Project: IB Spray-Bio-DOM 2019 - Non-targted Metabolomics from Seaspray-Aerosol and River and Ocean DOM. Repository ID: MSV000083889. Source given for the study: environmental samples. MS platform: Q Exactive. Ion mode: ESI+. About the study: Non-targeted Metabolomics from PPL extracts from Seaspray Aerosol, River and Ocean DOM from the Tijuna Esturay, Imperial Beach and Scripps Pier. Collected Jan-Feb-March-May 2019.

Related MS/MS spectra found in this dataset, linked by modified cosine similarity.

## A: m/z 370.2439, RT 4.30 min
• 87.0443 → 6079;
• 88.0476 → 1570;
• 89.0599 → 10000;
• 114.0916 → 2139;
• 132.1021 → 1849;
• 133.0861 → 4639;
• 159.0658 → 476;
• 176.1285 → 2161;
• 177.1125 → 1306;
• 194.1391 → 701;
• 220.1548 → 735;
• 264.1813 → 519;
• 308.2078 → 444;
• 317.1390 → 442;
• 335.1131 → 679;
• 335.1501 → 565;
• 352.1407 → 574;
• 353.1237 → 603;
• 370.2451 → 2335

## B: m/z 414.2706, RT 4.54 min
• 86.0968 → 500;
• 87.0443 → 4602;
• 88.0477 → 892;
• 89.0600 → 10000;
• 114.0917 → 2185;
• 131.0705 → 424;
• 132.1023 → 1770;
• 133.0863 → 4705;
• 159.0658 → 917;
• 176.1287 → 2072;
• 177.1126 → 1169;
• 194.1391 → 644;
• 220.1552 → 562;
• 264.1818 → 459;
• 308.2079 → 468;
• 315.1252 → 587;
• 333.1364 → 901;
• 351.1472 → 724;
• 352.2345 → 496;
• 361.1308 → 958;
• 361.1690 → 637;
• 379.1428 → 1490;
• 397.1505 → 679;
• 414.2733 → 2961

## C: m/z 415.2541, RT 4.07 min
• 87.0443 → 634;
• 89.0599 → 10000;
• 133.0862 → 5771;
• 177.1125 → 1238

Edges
B to C: +0.9835, +O -HN
A to B: +44.0267, +C2H4O

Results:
C: Tentative: Nonaethylene glycol (C18H38O10, [M+H]+), C(COCCOCCO)OCCOCCOCCOCCOCCOCCO, or a close isomer.
B: Composition C18H40NO9+; not identified further.
A: Composition C16H36NO8+; not identified further.
